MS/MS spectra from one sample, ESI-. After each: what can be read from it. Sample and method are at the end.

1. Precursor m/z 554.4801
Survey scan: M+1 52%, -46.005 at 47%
strong (>30%): 508.473 [C32H62NO3- (loss of CH2O2)]
medium (5-30%): 78.016 252.232 [C16H30NO-] 272.878 301.780 431.143
Assignment: Composition C33H64NO5-; not identified further. Class: Sphingolipids. It comes off at 5.2 min. CE 40.

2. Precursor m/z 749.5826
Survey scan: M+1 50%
strong (>30%): 78.958 168.042 [C4H11NO4P-] 689.561 [C38H78N2O6P- (loss of C2H4O2)]
weak (<5%): 301.792
Assignment: [M+HCOO]- of SM 34:0;O2, C39H81N2O6P (rule-based lipid annotation). It comes off at 5.3 min. CE 40.

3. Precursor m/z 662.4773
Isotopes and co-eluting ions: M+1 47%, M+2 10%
strong (>30%): 227.201 [C14H27O2-] 255.233 [C16H31O2-]
medium (5-30%): 78.958 301.781 662.481 [C35H69NO8P- (precursor)]
weak (<5%): 57.025 72.946 301.822 475.287 571.373
Assignment: C35H69NO8P-; most likely C35H70NO8P as [M-H]-. No structure assigned. Class: Glycerophospholipids. It comes off at 5.3 min. CE 40.

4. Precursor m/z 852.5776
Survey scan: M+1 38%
strong (>30%): 78.958 281.248 [C18H33O2-] 303.232 [C20H31O2-] 792.551
medium (5-30%): 152.995 [C3H6O5P-] 255.231 283.264 [C18H35O2-] 301.783 329.247 [C22H33O2-] 751.532 [C46H74NO5P-•]
Assignment: PC 18:1_20:4, C46H82NO8P, [M+HCOO]-; phosphatidylcholine by its class-specific fragments. Chain lengths come from the fragments; sn-positions and double-bond positions are open. It comes off at 5.3 min. CE 40.

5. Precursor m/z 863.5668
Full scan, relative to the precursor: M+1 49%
strong (>30%): 78.958 281.249 [C18H33O2-] 283.264 [C18H35O2-] 863.565 [C45H84O13P- (precursor)]
medium (5-30%): 96.969 [H2O4P-] 152.995 [C3H6O5P-] 223.001 [C6H8O7P-] 241.011 [C6H10O8P-] 301.791 419.257
Assignment: Lipid: PI 18:0_18:1 (C45H85O13P, [M-H]-). It comes off at 5.3 min. CE 40.

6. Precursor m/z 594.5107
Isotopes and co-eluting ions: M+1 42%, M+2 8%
strong (>30%): 59.013 280.264 [C18H34NO-] 534.489 [C34H64NO3- (loss of C2H4O2)]
medium (5-30%): 235.207 [C16H27O-] 237.224 254.249 [C16H32NO-] 296.259 [C18H34NO2-] 504.479 [C33H62NO2- (loss of C3H6O3)]
weak (<5%): 264.235 301.800
Assignment: Composition C36H68NO5-; not identified further. It comes off at 5.3 min. CE 40.

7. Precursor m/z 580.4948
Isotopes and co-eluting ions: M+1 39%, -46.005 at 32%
strong (>30%): 280.264 [C18H34NO-] 534.488 [C34H64NO3- (loss of CH2O2)]
medium (5-30%): 81.944 237.219 343.972
Assignment: Composition C35H66NO5-; not identified further. It comes off at 5.4 min. CE 40.

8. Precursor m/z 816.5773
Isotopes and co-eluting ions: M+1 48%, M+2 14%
strong (>30%): 59.013 253.217 [C16H29O2-] 279.233 [C18H31O2-] 281.249 [C18H33O2-] 742.540 [C41H77NO8P- (loss of C3H6O2)]
medium (5-30%): 78.958 255.233 [C16H31O2-]
weak (<5%): 168.042 224.070 301.786
Assignment: Level 3: PC 16:1_18:1 | C42H80NO8P | [M+CH3COO]-. Double-bond positions are not determined. It comes off at 5.4 min. CE 40.

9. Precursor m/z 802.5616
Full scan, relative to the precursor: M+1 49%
strong (>30%): 253.217 [C16H29O2-] 279.233 [C18H31O2-] 281.248 [C18H33O2-] 742.540 [C41H77NO8P- (loss of C2H4O2)]
medium (5-30%): 78.958 152.995 [C3H6O5P-] 168.042 [C4H11NO4P-] 255.233 [C16H31O2-] 301.803
weak (<5%): 478.290
Assignment: Head-group and chain ions give phosphatidylcholine: PC 16:1_18:1, C42H80NO8P, [M+HCOO]-. Chain lengths come from the fragments; sn-positions and double-bond positions are open. It comes off at 5.4 min. CE 40.

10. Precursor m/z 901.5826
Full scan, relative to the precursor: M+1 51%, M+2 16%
strong (>30%): 78.958 283.264 [C18H35O2-] 901.582 [C48H86O13P- (precursor)]
medium (5-30%): 96.968 152.995 [C3H6O5P-] 241.012 [C6H10O8P-] 319.264 [C21H35O2-] 419.259 [C28H35O3-]
weak (<5%): 223.001 [C6H8O7P-] 581.313
Assignment: Lipid: PI 18:0_21:3 (C48H87O13P, [M-H]-). It comes off at 5.4 min. CE 40.

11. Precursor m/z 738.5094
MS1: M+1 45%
strong (>30%): 255.233 [C16H31O2-] 303.233 [C20H31O2-]
medium (5-30%): 59.013 78.958 140.010 452.279 [C21H43NO7P-] 738.508 [C41H73NO8P- (precursor)]
weak (<5%): 196.038 [C5H11NO5P-] 259.243 [C19H31-] 301.805
Assignment: Level 3: PE 16:0_20:4 | C41H74NO8P | [M-H]-. Chain lengths come from the fragments; sn-positions and double-bond positions are open. It comes off at 5.4 min. CE 40.

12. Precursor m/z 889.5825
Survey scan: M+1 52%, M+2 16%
strong (>30%): 78.958 283.264 [C18H35O2-] 307.264 [C20H35O2-] 889.581 [C47H86O13P- (precursor)]
medium (5-30%): 96.968 152.995 [C3H6O5P-] 223.001 [C6H8O7P-] 241.012 [C6H10O8P-] 301.799
weak (<5%): 419.257
Assignment: PI 18:0_20:2, C47H87O13P, [M-H]-; phosphatidylinositol by its class-specific fragments. It comes off at 5.5 min. CE 40.

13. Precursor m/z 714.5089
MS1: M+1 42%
strong (>30%): 253.217 [C16H29O2-] 281.248 [C18H33O2-]
medium (5-30%): 78.958 140.011 [C2H7NO4P-] 301.798 714.508 [C39H73NO8P- (precursor)]
weak (<5%): 450.265 478.292
Assignment: PE 16:1_18:1, C39H74NO8P, [M-H]-; phosphatidylethanolamine by its class-specific fragments. It comes off at 5.5 min. CE 40.

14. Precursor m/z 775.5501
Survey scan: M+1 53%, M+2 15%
strong (>30%): 281.248 [C18H33O2-] 283.264 [C18H35O2-] 775.550 [C42H80O10P- (precursor)]
medium (5-30%): 78.958 152.995 [C3H6O5P-] 253.217 [C16H29O2-] 301.803 701.530
weak (<5%): 254.221 419.258 [C28H35O3-]
Assignment: Lipid: PG 18:0_18:1 (C42H81O10P, [M-H]-). Double-bond positions are not determined. It comes off at 5.5 min. CE 40.

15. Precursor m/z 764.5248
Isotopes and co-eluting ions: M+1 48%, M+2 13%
strong (>30%): 281.248 [C18H33O2-] 303.233 [C20H31O2-]
medium (5-30%): 78.958 140.011 [C2H7NO4P-] 259.244 478.292 764.523 [C43H75NO8P- (precursor)]
weak (<5%): 59.013
Assignment: phosphatidylethanolamine; PE 18:1_20:4; C43H76NO8P; [M-H]-. Chain lengths come from the fragments; sn-positions and double-bond positions are open. It comes off at 5.5 min. CE 40.

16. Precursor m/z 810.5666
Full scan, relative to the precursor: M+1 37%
strong (>30%): 78.958 303.233 [C20H31O2-] 750.541
medium (5-30%): 59.013 [C2H3O2-] 152.995 [C3H6O5P-] 283.265 [C18H35O2-] 287.287 301.788 405.500 464.315 [C23H47NO6P-]
Assignment: C45H81NO9P-; most likely C44H80NO7P as [M+HCOO]-. No structure assigned. Class: Glycerophospholipids. It comes off at 5.5 min. CE 40.

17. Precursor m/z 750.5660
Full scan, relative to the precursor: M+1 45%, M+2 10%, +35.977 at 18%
strong (>30%): 227.202 [C14H27O2-] 676.530
medium (5-30%): 59.013 78.958 255.233 [C16H31O2-] 301.776 303.233 [C20H31O2-]
weak (<5%): 168.043 466.333
Assignment: C40H81NO9P-; most likely C38H78NO7P as [M+CH3COO]-. No structure assigned. Class: Glycerophospholipids. It comes off at 5.5 min. CE 40.

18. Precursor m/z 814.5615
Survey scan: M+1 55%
strong (>30%): 78.958 152.995 [C3H6O5P-] 283.264 [C18H35O2-] 337.311 [C22H41O2-] 727.528 [C41H76O8P- (loss of C3H5NO2)]
medium (5-30%): 253.217 [C16H29O2-] 307.264 [C20H35O2-] 309.280 [C20H37O2-] 419.257 [C21H40O6P-] 473.304 [C25H46O6P-]
Assignment: Fragments are those of a phosphatidylserine. Mass fits PS 38:2, C44H82NO10P, as [M-H]-. It comes off at 5.6 min. CE 40.

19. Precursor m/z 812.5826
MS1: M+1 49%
strong (>30%): 78.958 303.233 [C20H31O2-] 752.561 [C43H79NO7P- (loss of C2H4O2)]
medium (5-30%): 152.995 283.264 [C18H35O2-] 305.250 419.255 [C21H40O6P-] 466.330 [C23H49NO6P-] 725.512 [C41H74O8P- (loss of C4H9NO)]
weak (<5%): 377.243
Assignment: C45H83NO9P-; most likely C44H82NO7P as [M+HCOO]-. No structure assigned. Class: Glycerophospholipids. It comes off at 5.6 min. CE 40.

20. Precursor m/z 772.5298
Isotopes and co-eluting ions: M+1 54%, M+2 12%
strong (>30%): 78.958 282.280 [C18H36NO-] 327.233 [C22H31O2-]
medium (5-30%): 59.013 140.011 [C2H7NO4P-] 283.243 [C21H31-] 444.290 462.299 [C23H45NO6P-] 772.530 [C45H75NO7P- (precursor)]
weak (<5%): 229.196 [C17H25-]
Assignment: C45H75NO7P-; most likely C45H76NO7P as [M-H]-. No structure assigned. Class: Glycerophospholipids. It comes off at 5.6 min. CE 40.

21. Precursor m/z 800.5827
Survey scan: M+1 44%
strong (>30%): 59.012 78.958 253.217 [C16H29O2-] 279.233 [C18H31O2-] 726.545 [C41H77NO7P- (loss of C3H6O2)]
medium (5-30%): 62.969 73.961 75.895 463.518
Assignment: C44H83NO9P-; most likely C42H80NO7P as [M+CH3COO]-. No structure assigned. Class: Glycerophospholipids. It comes off at 5.6 min. CE 40.

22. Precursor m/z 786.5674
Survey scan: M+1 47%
strong (>30%): 78.958 253.217 [C16H29O2-] 279.232 [C18H31O2-] 301.800 726.543 [C41H77NO7P- (loss of C2H4O2)]
medium (5-30%): 152.995 [C3H6O5P-] 281.248 [C18H33O2-] 283.263 [C18H35O2-] 464.315 [C23H47NO6P-] 699.501 [C42H70NO5P-•]
Assignment: C43H81NO9P-; most likely C42H80NO7P as [M+HCOO]-. No structure assigned. Class: Glycerophospholipids. It comes off at 5.6 min. CE 40.

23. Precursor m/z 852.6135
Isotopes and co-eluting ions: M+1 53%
strong (>30%): 78.958 303.233 [C20H31O2-] 778.576 [C45H81NO7P- (loss of C3H6O2)]
medium (5-30%): 303.270 [C21H35O-] 329.249 474.336 [C25H49NO5P-] 492.348 687.215 731.807
Assignment: C48H87NO9P-; most likely C46H84NO7P as [M+CH3COO]-. No structure assigned. Class: Glycerophospholipids. It comes off at 5.7 min. CE 40.

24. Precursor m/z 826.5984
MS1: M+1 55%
strong (>30%): 59.012 303.233 [C20H31O2-] 752.560 [C43H79NO7P- (loss of C3H6O2)]
medium (5-30%): 78.958 259.242 [C19H31-] 279.233 [C18H31O2-] 281.248 [C18H33O2-] 301.803 419.257 466.328 [C27H46O6-•]
Assignment: C46H85NO9P-; most likely C44H82NO7P as [M+CH3COO]-. No structure assigned. Class: Glycerophospholipids. It comes off at 5.7 min. CE 40.

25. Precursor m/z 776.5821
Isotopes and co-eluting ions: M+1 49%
strong (>30%): 253.217 [C16H29O2-] 702.544 [C39H77NO7P- (loss of C3H6O2)]
medium (5-30%): 59.013 78.958 466.330 [C23H49NO6P-]
weak (<5%): 301.791
Assignment: C42H83NO9P-; most likely C40H80NO7P as [M+CH3COO]-. No structure assigned. Class: Glycerophospholipids. It comes off at 5.7 min. CE 40.

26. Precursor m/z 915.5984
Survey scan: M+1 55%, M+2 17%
strong (>30%): 78.958 283.264 [C18H35O2-] 915.598 [C49H88O13P- (precursor)]
medium (5-30%): 96.968 152.995 241.012 [C6H10O8P-] 301.778 333.279 [C22H37O2-] 581.313
weak (<5%): 419.256 [C21H40O6P-]
Assignment: PI 18:0_22:3, C49H89O13P, [M-H]-; phosphatidylinositol by its class-specific fragments. It comes off at 5.7 min. CE 40.

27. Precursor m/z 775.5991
strong (>30%): 78.958 715.578
medium (5-30%): 59.013 168.042 [C4H11NO4P-] 253.218 [C16H29O2-] 254.221 301.789 688.542 702.546
weak (<5%): 281.250
Assignment: Level 3: SM 36:1;O2 | C41H83N2O6P | [M+HCOO]-. Sum composition; the individual chains are not resolved. It comes off at 5.7 min. CE 40.

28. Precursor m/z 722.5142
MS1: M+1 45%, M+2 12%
strong (>30%): 303.233 [C20H31O2-]
medium (5-30%): 59.012 78.958 140.011 436.283 [C21H43NO6P-] 722.514 [C41H73NO7P- (precursor)]
weak (<5%): 239.237 [C16H31O-] 259.244 301.789 418.272
Assignment: Composition C41H73NO7P-; not identified further. Class: Glycerophospholipids. It comes off at 5.7 min. CE 40.

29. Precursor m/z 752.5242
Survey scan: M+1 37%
strong (>30%): 269.249 [C17H33O2-] 303.233 [C20H31O2-]
medium (5-30%): 78.958 [O3P-] 140.011 [C2H7NO4P-] 196.037 [C5H11NO5P-] 301.773 301.813 305.246 466.297 752.527 [C42H75NO8P- (precursor)]
Assignment: phosphatidylethanolamine; PE 17:0_20:4; C42H76NO8P; [M-H]-. It comes off at 5.7 min. CE 40.

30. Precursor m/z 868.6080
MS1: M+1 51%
strong (>30%): 78.958 281.248 [C18H33O2-] 301.784 305.248 [C20H33O2-] 794.570 [C45H81NO8P- (loss of C3H6O2)]
medium (5-30%): 255.232 [C16H31O2-] 279.233 [C18H31O2-] 331.265 [C22H35O2-] 333.279 [C22H37O2-] 770.788
Assignment: Fragments are those of a phosphatidylcholine. Mass fits PC 18:1_20:3, C46H84NO8P, as [M+CH3COO]-. Chain lengths come from the fragments; sn-positions and double-bond positions are open. It comes off at 5.8 min. CE 40.

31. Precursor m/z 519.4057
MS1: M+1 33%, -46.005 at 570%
strong (>30%): 301.793 473.399 [C31H53O3- (loss of CH2O2)]
medium (5-30%): 94.110 405.858
Assignment: Composition C32H55O5-; not identified further. It comes off at 5.8 min. CE 40.

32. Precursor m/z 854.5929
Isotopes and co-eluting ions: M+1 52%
strong (>30%): 78.958 281.249 [C18H33O2-] 283.264 [C18H35O2-] 305.249 [C20H33O2-] 794.567 [C45H81NO8P- (loss of C2H4O2)]
medium (5-30%): 152.995 [C3H6O5P-] 301.788 333.280 [C22H37O2-] 458.484 753.546 [C46H76NO5P-•]
Assignment: PC 18:1_20:3, C46H84NO8P, [M+HCOO]-; phosphatidylcholine by its class-specific fragments. It comes off at 5.8 min. CE 40.

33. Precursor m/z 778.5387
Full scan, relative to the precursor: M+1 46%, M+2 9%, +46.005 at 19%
strong (>30%): 255.233 [C16H31O2-] 295.264 [C19H35O2-] 303.233 [C20H31O2-] 718.540
medium (5-30%): 78.958 140.011 [C2H7NO4P-] 227.201 [C14H27O2-] 301.804 492.309 [C24H47NO7P-] 778.533 [C44H77NO8P- (precursor)]
Assignment: phosphatidylethanolamine; PE 19:1_20:4; C44H78NO8P; [M-H]-. It comes off at 5.8 min. CE 40.

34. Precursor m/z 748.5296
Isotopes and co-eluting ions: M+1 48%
strong (>30%): 303.233 [C20H31O2-]
medium (5-30%): 78.958 140.011 [C2H7NO4P-] 259.243 [C19H31-] 301.780 462.297 [C23H45NO6P-] 748.530 [C43H75NO7P- (precursor)]
weak (<5%): 59.013
Assignment: C43H75NO7P-; most likely C43H76NO7P as [M-H]-. No structure assigned. Class: Glycerophospholipids. It comes off at 5.9 min. CE 40.

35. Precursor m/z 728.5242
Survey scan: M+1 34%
strong (>30%): 253.217 [C16H29O2-] 267.233 [C17H31O2-] 281.248 [C18H33O2-] 728.526 [C40H75NO8P- (precursor)]
medium (5-30%): 78.958 140.010 269.248 [C17H33O2-] 279.233 [C18H31O2-] 295.264 [C19H35O2-] 301.779
Assignment: PE 17:1_18:1, C40H76NO8P, [M-H]-; phosphatidylethanolamine by its class-specific fragments. Chain lengths come from the fragments; sn-positions and double-bond positions are open. It comes off at 5.9 min. CE 40.

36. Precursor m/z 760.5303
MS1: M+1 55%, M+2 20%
strong (>30%): 78.958 327.233 [C22H31O2-] 760.525 [C44H75NO7P- (precursor)]
medium (5-30%): 59.013 140.011 [C2H7NO4P-] 152.994 283.243 [C21H31-] 432.292 450.297 [C22H45NO6P-] 673.481
Assignment: C44H75NO7P-; most likely C44H76NO7P as [M-H]-. No structure assigned. Class: Glycerophospholipids. It comes off at 5.9 min. CE 40.

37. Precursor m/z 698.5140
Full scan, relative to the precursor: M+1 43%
strong (>30%): 279.233 [C18H31O2-]
medium (5-30%): 78.958 253.217 [C16H29O2-] 436.283 [C21H43NO6P-] 698.512 [C39H73NO7P- (precursor)]
weak (<5%): 140.011 196.037 301.774
Assignment: Composition C39H73NO7P-; not identified further. Class: Glycerophospholipids. It comes off at 5.9 min. CE 40.

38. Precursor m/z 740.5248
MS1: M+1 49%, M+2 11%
strong (>30%): 255.233 [C16H31O2-] 277.217 [C18H29O2-] 279.233 [C18H31O2-] 305.249 [C20H33O2-] 740.525 [C41H75NO8P- (precursor)]
medium (5-30%): 78.958 140.011 [C2H7NO4P-] 281.248 [C18H33O2-] 283.264 [C18H35O2-] 452.279 [C21H43NO7P-]
Assignment: Level 3: PE 36:3 | C41H76NO8P | [M-H]-. Sum composition; the individual chains are not resolved. It comes off at 5.9 min. CE 40.

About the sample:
Species: Homo sapiens; Rickettsia parkeri
Acquired on: Thermo Q Exactive HF hybrid Orbitrap
Time: 4 days
Material: A549 cells
Strain: A549
Treatment: Rickettsia parkeri infection
Project: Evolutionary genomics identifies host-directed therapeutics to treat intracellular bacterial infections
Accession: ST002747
